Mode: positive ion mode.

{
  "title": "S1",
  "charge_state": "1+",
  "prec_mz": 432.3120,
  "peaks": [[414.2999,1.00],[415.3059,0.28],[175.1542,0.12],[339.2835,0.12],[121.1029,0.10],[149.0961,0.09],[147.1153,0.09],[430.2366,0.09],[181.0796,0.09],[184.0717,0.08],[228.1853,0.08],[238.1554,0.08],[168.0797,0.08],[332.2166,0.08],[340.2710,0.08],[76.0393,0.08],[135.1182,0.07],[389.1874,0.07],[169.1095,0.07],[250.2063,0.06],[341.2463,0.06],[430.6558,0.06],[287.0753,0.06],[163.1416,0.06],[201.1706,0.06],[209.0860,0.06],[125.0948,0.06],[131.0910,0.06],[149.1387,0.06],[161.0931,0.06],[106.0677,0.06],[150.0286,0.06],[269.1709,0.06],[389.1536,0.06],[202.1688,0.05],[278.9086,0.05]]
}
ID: Ion formula C26H42NO4+; adduct and structure open. It comes off at 333 s.
Peak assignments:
- 76.0393: C2H6NO2+
- 121.1029: C9H13+
- 135.1182: C10H15+
- 149.0961: C10H13O+
- 341.2463: C23H33O2+ (loss of C3H9NO2)
- 414.2999: C26H40NO3+ (loss of H2O)

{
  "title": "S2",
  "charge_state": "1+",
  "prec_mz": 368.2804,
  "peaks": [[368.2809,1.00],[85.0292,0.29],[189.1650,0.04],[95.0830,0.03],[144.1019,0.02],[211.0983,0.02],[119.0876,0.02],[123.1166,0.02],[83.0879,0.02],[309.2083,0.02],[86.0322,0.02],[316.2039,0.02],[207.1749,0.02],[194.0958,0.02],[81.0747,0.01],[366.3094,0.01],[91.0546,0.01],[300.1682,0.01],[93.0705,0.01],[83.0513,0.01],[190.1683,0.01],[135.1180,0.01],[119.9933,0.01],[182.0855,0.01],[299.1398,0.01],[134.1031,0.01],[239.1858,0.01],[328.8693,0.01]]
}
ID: Fragments are those of a acylcarnitine. Mass fits CAR 14:2, C21H37NO4, as [M+H]+. It comes off at 347 s.
Peak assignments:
- 85.0292: C4H5O2+
- 91.0546: C7H7+
- 93.0705: C7H9+
- 123.1166: C9H15+
- 144.1019: C7H14NO2+
- 189.1650: C14H21+
- 207.1749: C14H23O+
- 211.0983: C11H15O4+
- 309.2083: C18H29O4+ (loss of C3H9N)
- 368.2809: C21H38NO4+ (precursor)

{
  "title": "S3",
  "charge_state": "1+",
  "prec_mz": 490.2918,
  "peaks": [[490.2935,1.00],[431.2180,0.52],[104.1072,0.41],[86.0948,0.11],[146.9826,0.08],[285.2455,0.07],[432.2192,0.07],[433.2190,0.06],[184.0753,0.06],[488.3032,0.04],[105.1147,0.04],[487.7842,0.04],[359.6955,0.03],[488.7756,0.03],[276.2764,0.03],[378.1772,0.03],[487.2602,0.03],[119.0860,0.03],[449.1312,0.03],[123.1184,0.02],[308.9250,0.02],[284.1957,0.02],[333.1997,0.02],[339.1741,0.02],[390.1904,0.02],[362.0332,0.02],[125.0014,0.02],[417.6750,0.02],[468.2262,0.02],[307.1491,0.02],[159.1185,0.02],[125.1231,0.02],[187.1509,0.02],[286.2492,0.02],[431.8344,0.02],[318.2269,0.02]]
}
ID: Tentative: LPC 14:0 (C22H46NO7P, [M+Na]+). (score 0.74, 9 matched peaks). It comes off at 386 s.
Peak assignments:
- 104.1072: C5H14NO+
- 146.9826: C2H5NaO4P+
- 431.2180: C19H37NaO7P+ (loss of C3H9N)
- 490.2935: C22H46NNaO7P+ (precursor)

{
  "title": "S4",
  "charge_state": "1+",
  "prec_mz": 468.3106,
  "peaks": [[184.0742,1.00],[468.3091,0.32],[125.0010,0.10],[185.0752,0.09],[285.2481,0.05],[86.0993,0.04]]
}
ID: Ion formula C22H47NO7P+; adduct and structure open. It comes off at 377 s.
Peak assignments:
- 125.0010: C2H6O4P+
- 184.0742: C5H15NO4P+
- 468.3091: C22H47NO7P+ (precursor)

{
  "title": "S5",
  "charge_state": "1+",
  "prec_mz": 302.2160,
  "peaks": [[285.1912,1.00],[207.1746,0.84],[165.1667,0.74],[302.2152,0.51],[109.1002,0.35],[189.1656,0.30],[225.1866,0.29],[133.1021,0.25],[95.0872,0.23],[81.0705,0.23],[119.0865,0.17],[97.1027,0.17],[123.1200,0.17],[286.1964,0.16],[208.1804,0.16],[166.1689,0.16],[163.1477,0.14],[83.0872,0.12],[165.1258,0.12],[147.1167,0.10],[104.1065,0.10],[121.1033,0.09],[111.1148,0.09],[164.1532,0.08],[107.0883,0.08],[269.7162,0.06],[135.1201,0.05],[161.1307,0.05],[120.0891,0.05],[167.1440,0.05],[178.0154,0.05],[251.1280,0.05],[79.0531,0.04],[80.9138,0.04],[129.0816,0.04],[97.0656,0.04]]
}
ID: Ion formula C16H32NO2S+; adduct and structure open. It comes off at 336 s.
Peak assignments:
- 81.0705: C6H9+
- 83.0872: C6H11+
- 95.0872: C7H11+
- 97.0656: C6H9O+
- 97.1027: C7H13+
- 104.1065: C5H14NO+
- 109.1002: C8H13+
- 119.0865: C9H11+
- 133.1021: C10H13+
- 147.1167: C11H15+
- 163.1477: C12H19+
- 167.1440: C11H19O+
- 189.1656: C14H21+
- 207.1746: C14H23O+ (loss of C2H9NOS)
- 225.1866: C14H25O2+ (loss of C2H7NS)
- 285.1912: C16H29O2S+ (loss of NH3)
- 302.2152: C16H32NO2S+ (precursor)

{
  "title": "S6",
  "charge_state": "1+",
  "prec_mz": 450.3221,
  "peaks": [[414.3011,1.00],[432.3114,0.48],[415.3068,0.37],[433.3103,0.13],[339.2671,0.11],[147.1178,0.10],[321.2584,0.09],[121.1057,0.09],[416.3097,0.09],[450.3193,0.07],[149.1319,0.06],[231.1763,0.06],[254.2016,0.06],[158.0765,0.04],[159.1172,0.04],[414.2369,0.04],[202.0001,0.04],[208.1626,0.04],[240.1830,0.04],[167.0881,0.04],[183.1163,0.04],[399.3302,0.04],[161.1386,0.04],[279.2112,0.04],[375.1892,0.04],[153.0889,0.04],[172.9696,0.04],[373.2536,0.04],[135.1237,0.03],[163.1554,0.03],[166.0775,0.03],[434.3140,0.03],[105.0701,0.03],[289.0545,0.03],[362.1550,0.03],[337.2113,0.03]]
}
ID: Tentative: Glycoursodeoxycholic acid (C26H43NO5, [M+H]+), CC(CCC(=O)NCC(=O)O)C1CCC2C3C(O)CC4CC(O)CCC4(C)C3CCC12C, or a close isomer. Could also be Glycohyodeoxycholic acid (CC(CCC(=O)NCC(=O)O)C1CCC2C3CC(O)C4CC(O)CCC4(C)C3CCC12C). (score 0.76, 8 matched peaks). It comes off at 334 s.
Peak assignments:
- 321.2584: C24H33+
- 339.2671: C24H35O+
- 414.3011: C26H40NO3+ (loss of 2 H2O)
- 432.3114: C26H42NO4+ (loss of H2O)
- 450.3193: C26H44NO5+ (precursor)

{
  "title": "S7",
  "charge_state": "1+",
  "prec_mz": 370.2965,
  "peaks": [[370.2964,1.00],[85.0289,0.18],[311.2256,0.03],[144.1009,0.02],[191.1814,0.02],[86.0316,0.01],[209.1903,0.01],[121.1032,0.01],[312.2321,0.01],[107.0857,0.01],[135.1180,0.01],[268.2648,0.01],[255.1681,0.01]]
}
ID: Fragments are those of a acylcarnitine. Mass fits CAR 14:1, C21H39NO4, as [M+H]+. It comes off at 378 s.
Peak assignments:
- 85.0289: C4H5O2+
- 191.1814: C14H23+
- 209.1903: C14H25O+
- 311.2256: C18H31O4+ (loss of C3H9N)
- 370.2964: C21H40NO4+ (precursor)

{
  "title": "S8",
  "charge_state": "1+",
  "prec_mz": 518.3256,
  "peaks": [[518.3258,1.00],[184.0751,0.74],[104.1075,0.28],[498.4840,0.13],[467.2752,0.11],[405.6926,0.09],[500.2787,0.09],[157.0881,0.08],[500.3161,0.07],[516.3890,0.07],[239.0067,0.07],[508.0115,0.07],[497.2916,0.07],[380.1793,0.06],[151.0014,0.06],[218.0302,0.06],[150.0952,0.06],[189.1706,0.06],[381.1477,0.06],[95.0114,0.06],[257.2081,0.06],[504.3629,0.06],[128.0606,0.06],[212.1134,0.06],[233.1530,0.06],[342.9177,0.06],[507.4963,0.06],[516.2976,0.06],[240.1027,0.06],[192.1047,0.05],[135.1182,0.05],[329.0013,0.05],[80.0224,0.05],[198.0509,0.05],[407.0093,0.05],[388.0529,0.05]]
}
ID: Level 3: LPC 18:3 | C26H48NO7P | [M+H]+. Double-bond position and branching are not determined. It comes off at 335 s.
Peak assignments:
- 104.1075: C5H14NO+
- 135.1182: C10H15+
- 233.1530: C15H21O2+
- 240.1027: C15H14NO2+
- 500.3161: C26H47NO6P+ (loss of H2O)
- 518.3258: C26H49NO7P+ (precursor)

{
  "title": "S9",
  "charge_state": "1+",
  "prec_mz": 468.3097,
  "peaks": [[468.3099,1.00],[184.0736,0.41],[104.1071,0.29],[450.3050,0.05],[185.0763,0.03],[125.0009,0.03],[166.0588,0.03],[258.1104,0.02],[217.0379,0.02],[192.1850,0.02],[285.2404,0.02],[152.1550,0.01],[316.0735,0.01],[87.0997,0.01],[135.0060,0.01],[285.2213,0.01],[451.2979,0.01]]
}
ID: Level 3: LPC 14:0 | C22H46NO7P | [M+H]+. It comes off at 388 s.
Peak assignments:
- 104.1071: C5H14NO+
- 125.0009: C2H6O4P+
- 184.0736: C5H15NO4P+
- 258.1104: C8H21NO6P+
- 468.3099: C22H47NO7P+ (precursor)

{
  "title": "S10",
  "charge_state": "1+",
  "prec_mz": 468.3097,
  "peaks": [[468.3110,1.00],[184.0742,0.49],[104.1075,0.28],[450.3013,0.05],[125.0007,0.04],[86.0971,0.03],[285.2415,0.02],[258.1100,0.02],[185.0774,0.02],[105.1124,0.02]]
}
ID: Lipid: LPC 14:0 (C22H46NO7P, [M+H]+). It comes off at 387 s.
Peak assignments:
- 86.0971: C5H12N+
- 104.1075: C5H14NO+
- 125.0007: C2H6O4P+
- 184.0742: C5H15NO4P+
- 258.1100: C8H21NO6P+
- 285.2415: C17H33O3+
- 450.3013: C22H45NO6P+ (loss of H2O)
- 468.3110: C22H47NO7P+ (precursor)

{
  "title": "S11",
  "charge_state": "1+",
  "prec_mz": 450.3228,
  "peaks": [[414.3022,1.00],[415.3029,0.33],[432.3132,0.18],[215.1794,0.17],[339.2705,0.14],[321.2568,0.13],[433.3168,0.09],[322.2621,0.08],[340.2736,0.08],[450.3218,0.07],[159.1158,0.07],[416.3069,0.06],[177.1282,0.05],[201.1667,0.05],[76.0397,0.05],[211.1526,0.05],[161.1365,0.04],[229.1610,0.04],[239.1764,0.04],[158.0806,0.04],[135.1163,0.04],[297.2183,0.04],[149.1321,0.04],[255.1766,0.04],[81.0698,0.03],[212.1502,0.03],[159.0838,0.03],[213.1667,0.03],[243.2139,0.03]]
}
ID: [M+H]+ of C26H43NO5: Glycoursodeoxycholic acid, CC(CCC(=O)NCC(=O)O)C1CCC2C3C(O)CC4CC(O)CCC4(C)C3CCC12C, or an isomer much like it. It comes off at 341 s.
Peak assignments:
- 76.0397: C2H6NO2+
- 135.1163: C10H15+
- 158.0806: C7H12NO3+
- 177.1282: C12H17O+
- 215.1794: C16H23+
- 229.1610: C16H21O+
- 321.2568: C24H33+
- 322.2621: C16H36NO5+
- 339.2705: C24H35O+
- 414.3022: C26H40NO3+ (loss of 2 H2O)
- 432.3132: C26H42NO4+ (loss of H2O)
- 450.3218: C26H44NO5+ (precursor)

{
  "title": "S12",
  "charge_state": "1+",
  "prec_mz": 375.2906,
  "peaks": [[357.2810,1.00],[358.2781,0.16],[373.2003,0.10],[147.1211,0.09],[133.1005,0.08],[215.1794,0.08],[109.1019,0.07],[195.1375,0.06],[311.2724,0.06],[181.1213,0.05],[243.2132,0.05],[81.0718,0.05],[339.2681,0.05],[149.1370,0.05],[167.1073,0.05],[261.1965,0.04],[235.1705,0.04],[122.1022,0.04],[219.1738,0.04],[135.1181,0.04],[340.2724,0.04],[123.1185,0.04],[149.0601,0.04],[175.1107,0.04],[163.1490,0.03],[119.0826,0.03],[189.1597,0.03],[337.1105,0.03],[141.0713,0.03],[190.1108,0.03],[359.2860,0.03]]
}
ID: Ion formula C24H39O3+; adduct and structure open. Likely class: Steroids and steroid derivatives. It comes off at 389 s.
Peak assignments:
- 109.1019: C8H13+
- 133.1005: C10H13+
- 167.1073: C10H15O2+
- 195.1375: C12H19O2+
- 215.1794: C16H23+
- 235.1705: C15H23O2+
- 243.2132: C18H27+
- 311.2724: C23H35+ (loss of CH2O2 + H2O)
- 339.2681: C24H35O+ (loss of 2 H2O)
- 357.2810: C24H37O2+ (loss of H2O)

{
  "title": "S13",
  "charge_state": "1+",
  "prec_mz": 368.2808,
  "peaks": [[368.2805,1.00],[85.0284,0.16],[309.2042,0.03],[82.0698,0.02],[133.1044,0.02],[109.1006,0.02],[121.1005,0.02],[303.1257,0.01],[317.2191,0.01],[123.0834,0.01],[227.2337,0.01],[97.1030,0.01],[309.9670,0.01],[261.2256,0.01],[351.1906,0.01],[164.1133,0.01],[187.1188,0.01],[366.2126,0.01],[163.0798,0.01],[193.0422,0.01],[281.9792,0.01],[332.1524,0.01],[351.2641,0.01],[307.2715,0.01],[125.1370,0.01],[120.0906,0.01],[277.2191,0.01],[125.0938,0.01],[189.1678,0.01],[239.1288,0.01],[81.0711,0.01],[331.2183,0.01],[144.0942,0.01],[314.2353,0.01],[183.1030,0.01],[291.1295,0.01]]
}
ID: Ion formula C21H38NO4+; adduct and structure open. It comes off at 349 s.
Peak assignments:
- 81.0711: C6H9+
- 85.0284: C4H5O2+
- 109.1006: C8H13+
- 121.1005: C9H13+
- 183.1030: C10H15O3+
- 239.1288: C13H19O4+
- 277.2191: C18H29O2+ (loss of C3H9NO2)
- 314.2353: C17H32NO4+ (loss of C4H6)
- 368.2805: C21H38NO4+ (precursor)

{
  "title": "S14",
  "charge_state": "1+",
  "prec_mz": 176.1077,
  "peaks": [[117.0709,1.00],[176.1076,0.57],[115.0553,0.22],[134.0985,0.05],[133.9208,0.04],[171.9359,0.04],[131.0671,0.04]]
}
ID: Ion formula C11H14NO+; adduct and structure open. It comes off at 376 s.
Peak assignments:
- 115.0553: C9H7+ (loss of C2H7NO)
- 117.0709: C9H9+ (loss of C2H5NO)
- 176.1076: C11H14NO+ (precursor)

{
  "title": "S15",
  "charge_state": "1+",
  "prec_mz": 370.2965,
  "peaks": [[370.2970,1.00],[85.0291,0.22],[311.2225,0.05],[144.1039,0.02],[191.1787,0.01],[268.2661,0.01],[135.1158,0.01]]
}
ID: Fragments are those of a acylcarnitine. Mass fits CAR 14:1, C21H39NO4, as [M+H]+. It comes off at 377 s.
Peak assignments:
- 85.0291: C4H5O2+
- 191.1787: C14H23+
- 268.2661: C17H34NO+
- 311.2225: C18H31O4+ (loss of C3H9N)
- 370.2970: C21H40NO4+ (precursor)

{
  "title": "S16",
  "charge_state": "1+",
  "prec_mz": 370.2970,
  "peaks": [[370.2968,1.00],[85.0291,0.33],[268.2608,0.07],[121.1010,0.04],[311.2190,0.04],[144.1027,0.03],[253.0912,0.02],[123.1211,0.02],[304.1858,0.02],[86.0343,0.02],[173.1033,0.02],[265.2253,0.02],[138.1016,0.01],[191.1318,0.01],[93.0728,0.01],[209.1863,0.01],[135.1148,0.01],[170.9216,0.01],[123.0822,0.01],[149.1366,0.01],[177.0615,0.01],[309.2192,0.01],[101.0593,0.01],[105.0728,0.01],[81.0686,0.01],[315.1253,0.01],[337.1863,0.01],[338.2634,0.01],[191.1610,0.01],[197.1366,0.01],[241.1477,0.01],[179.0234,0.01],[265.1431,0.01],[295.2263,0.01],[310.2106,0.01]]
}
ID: Ion formula C21H40NO4+; adduct and structure open. It comes off at 376 s.
Peak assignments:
- 85.0291: C4H5O2+
- 121.1010: C9H13+
- 144.1027: C7H14NO2+
- 370.2968: C21H40NO4+ (precursor)

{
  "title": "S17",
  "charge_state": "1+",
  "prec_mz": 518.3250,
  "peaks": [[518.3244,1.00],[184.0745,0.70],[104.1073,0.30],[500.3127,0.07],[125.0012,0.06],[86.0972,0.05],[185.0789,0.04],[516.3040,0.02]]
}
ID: lysophosphatidylcholine; LPC 18:3; C26H48NO7P; [M+H]+. It comes off at 394 s.
Peak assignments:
- 86.0972: C5H12N+
- 104.1073: C5H14NO+
- 125.0012: C2H6O4P+
- 184.0745: C5H15NO4P+
- 500.3127: C26H47NO6P+ (loss of H2O)
- 518.3244: C26H49NO7P+ (precursor)

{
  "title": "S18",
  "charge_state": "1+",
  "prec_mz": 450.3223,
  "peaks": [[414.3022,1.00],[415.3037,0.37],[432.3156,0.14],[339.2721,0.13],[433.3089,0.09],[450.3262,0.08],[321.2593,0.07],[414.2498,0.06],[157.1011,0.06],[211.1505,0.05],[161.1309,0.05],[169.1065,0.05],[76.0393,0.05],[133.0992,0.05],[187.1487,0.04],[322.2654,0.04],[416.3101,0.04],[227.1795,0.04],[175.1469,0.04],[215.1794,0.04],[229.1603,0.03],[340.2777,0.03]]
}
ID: [M+H]+ of C26H43NO5: Glycoursodeoxycholic acid, CC(CCC(=O)NCC(=O)O)C1CCC2C3C(O)CC4CC(O)CCC4(C)C3CCC12C, or an isomer much like it. It comes off at 340 s.
Peak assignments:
- 76.0393: C2H6NO2+
- 157.1011: C12H13+
- 187.1487: C14H19+
- 211.1505: C16H19+
- 227.1795: C17H23+
- 321.2593: C24H33+
- 339.2721: C24H35O+
- 414.3022: C26H40NO3+ (loss of 2 H2O)
- 432.3156: C26H42NO4+ (loss of H2O)
- 450.3262: C26H44NO5+ (precursor)

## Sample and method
Organism: Homo sapiens
Mass spectrometer: maXis 4G
Preparation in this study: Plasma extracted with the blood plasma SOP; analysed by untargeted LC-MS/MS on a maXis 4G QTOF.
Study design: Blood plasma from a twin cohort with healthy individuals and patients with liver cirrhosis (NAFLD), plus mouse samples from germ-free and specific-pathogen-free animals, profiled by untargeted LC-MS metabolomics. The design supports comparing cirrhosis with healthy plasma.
Material: blood plasma
Clinical group: healthy
Project: Nobel twin study blood plasma
Accession: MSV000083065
